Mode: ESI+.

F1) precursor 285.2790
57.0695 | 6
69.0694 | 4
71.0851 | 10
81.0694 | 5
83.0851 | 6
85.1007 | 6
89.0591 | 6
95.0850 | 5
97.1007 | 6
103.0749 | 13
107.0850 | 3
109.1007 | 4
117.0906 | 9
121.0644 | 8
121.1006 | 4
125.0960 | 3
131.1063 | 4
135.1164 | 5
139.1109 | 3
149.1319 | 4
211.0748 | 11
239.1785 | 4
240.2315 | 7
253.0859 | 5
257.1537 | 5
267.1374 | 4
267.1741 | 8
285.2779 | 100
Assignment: Likely formula C18H36O2 ([M+H]+, ion C18H37O2+). Likely class: Fatty Acyls. Observed at 4 s.

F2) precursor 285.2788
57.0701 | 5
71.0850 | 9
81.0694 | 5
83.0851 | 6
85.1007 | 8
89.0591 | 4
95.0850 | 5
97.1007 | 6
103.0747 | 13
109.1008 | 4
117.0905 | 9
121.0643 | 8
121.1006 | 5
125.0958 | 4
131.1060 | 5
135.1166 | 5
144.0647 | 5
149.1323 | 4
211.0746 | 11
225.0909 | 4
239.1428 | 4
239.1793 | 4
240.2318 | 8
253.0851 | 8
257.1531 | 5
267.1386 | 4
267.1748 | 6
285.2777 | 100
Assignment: Likely formula C18H36O2 ([M+H]+, ion C18H37O2+). Likely class: Fatty Acyls. Observed at 33 s.

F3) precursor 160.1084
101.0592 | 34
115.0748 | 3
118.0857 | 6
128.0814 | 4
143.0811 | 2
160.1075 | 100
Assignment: Likely formula C6H13N3O2 ([M+H]+, ion C6H14N3O2+). Observed at 64 s.
Structure candidates for C6H13N3O2 [M+H]+, most likely first: Guanidinobutyric acid methyl ester, COC(=O)CCCNC(=N)N 36% | delta-guanidinovaleric acid, N=C(N)NCCCCC(=O)O 7% | not listed 57%

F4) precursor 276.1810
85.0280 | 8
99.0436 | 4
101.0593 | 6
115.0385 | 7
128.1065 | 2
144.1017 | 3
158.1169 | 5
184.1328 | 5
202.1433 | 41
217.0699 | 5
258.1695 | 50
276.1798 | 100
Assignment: Likely formula C13H25NO5 ([M+H]+, ion C13H26NO5+). Observed at 83 s.

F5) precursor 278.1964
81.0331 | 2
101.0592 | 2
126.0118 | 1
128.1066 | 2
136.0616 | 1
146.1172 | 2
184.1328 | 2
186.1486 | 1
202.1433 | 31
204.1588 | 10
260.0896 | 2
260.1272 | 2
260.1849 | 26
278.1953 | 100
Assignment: Likely formula C13H27NO5 ([M+H]+, ion C13H28NO5+). Observed at 90 s.

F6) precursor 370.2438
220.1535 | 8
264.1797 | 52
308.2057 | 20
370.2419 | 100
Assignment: Ion formula C16H36NO8+; adduct and structure open. Likely class: Benzene and substituted derivatives. Observed at 99 s.

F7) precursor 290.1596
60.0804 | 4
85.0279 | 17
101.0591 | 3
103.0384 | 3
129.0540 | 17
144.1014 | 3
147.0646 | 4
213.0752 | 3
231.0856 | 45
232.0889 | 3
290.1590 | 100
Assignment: Ion formula C13H24NO6+; adduct and structure open. Observed at 106 s.

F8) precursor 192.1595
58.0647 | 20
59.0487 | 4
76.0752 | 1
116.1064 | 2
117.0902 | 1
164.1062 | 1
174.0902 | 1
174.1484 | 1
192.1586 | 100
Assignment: Ion formula C9H22NO3+; adduct and structure open. Observed at 114 s.

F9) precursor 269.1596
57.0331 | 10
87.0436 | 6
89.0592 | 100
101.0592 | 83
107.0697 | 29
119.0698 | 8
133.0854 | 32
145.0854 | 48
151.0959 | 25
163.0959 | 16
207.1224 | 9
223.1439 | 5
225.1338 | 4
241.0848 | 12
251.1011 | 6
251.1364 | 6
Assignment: Likely formula C11H24O7 ([M+H]+, ion C11H25O7+). Likely class: Glycerolipids. Observed at 115 s.
Structure candidates for C11H24O7 [M+H]+, most likely first: 1,3-bis[2-(2-hydroxyethoxy)ethoxy]propan-2-ol, OCCOCCOCC(O)COCCOCCO 15% | OCCOCCOCCOCC(O)COCCO (in silico) 8% | OCCOCCOCCOCCOCC(O)CO 8% | 2-[2-[1,3-bis(2-hydroxyethoxy)propan-2-yloxy]ethoxy]ethanol, OCCOCCOC(COCCO)COCCO 4% | not listed 65%

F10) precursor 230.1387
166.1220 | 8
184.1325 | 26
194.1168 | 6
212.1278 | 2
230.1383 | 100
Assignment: Likely formula C11H19NO4 ([M+H]+, ion C11H20NO4+). Likely class: Carboxylic acids and derivatives. Observed at 121 s.

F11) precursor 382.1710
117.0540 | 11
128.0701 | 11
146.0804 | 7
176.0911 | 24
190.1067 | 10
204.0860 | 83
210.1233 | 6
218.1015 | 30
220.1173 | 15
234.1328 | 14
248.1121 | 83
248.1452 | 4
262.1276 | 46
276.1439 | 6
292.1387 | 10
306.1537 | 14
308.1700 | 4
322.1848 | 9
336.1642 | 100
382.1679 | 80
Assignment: Ion formula C15H28NO10+; adduct and structure open. Likely class: Carboxylic acids and derivatives. Observed at 126 s.

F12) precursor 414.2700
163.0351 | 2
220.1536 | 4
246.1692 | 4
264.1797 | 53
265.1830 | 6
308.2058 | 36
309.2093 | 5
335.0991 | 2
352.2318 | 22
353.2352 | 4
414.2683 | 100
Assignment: Likely formula C18H39NO9 ([M+H]+, ion C18H40NO9+). Observed at 130 s.

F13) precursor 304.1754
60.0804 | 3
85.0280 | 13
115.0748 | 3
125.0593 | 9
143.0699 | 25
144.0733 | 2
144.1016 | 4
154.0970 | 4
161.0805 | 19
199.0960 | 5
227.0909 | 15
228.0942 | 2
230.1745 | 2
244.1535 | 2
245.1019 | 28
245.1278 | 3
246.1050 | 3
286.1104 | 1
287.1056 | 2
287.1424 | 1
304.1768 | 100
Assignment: Fragments are those of a acylcarnitine. Mass fits CAR 7:1;O2, C14H25NO6, as [M+H]+. The places of the oxygens and of any double bond are not determined. Observed at 143 s.

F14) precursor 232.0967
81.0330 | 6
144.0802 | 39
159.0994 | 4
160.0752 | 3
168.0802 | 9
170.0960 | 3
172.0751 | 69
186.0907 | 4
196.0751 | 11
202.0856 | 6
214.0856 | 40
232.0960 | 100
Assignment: Ion formula C13H14NO3+; adduct and structure open. Observed at 148 s.

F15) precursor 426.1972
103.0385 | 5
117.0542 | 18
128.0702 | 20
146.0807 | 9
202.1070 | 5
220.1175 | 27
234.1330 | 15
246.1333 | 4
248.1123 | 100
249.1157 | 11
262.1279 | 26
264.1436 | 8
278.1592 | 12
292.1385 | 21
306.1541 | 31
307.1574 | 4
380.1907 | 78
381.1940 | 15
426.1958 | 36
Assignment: Ion formula C17H32NO11+; adduct and structure open. Likely class: Carboxylic acids and derivatives. Observed at 151 s.

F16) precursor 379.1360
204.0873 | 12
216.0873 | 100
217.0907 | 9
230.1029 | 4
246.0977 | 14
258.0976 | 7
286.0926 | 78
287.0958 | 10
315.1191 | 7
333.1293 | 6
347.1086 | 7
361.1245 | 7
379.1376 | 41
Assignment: Likely formula C15H18N6O6 ([M+H]+, ion C15H19N6O6+). Observed at 155 s.
Structure candidates for C15H18N6O6 [M+H]+, most likely first: COC(=O)NC(C(=O)O)C(O)Cc1c(C)nc2n(C)c3nc[nH]c3c(=O)n12 (in silico) 22% | not listed 78%

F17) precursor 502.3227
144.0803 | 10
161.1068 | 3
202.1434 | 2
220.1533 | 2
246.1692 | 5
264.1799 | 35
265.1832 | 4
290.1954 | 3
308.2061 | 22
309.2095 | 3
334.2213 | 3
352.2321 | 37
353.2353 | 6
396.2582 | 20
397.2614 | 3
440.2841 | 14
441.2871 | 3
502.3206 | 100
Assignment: Likely formula C22H47NO11 ([M+H]+, ion C22H48NO11+). Likely class: Benzene and substituted derivatives. Observed at 166 s.
Structure candidates for C22H47NO11 [M+H]+, most likely first: OCCOCCOCCOCCN(CCOCCOCCO)CCOCCOCCOCCO (in silico) 16% | OCCOCCOCCOCCOCCNCCOCCOCCOCCOCCOCCO 4% | not listed 80%

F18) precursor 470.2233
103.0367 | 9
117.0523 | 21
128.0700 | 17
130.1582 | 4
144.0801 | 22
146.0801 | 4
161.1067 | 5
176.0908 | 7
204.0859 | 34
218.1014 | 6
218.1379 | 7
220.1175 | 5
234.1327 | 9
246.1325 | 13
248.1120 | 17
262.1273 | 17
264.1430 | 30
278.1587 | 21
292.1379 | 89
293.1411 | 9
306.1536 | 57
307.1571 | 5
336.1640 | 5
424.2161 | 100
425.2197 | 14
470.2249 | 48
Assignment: Ion formula probably C19H36NO12+. Observed at 173 s.

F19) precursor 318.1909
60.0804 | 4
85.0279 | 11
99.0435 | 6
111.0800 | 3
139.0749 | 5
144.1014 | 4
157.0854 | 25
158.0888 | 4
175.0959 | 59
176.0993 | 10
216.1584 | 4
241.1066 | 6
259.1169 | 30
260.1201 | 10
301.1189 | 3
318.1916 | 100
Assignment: Ion formula C15H28NO6+; adduct and structure open. Likely class: Fatty Acyls. Observed at 188 s.

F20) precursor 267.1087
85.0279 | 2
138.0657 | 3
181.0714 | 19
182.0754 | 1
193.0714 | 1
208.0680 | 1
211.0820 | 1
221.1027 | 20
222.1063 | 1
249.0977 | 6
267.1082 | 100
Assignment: Formula C11H14N4O4, ion [M+H]+. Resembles 1-(3-carboxypropyl)-3,7-dimethylxanthine (Cn1cnc2c1c(=O)n(CCCC(=O)O)c(=O)n2C) but not peak for peak; possibly an isomer. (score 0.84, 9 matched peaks). Observed at 190 s.

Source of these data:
Source given for the study: environmental samples
Instrument: LTQ Orbitrap Elite
Study design: Coastal water and aerosol were sampled near a polluted river mouth and a reference pier to test whether coastal water pollution transfers to the air in sea spray aerosol. Non-targeted LC-MS/MS profiled dissolved organic matter in water and aerosol extracts from several sites.
Latitude and longitude as deposited: 32.55 N, 117.08 W
Site: Tijuana River
Extract: PPL solid-phase extraction
Setting: river water (Tijuana River)
Material: seawater or river water
Method: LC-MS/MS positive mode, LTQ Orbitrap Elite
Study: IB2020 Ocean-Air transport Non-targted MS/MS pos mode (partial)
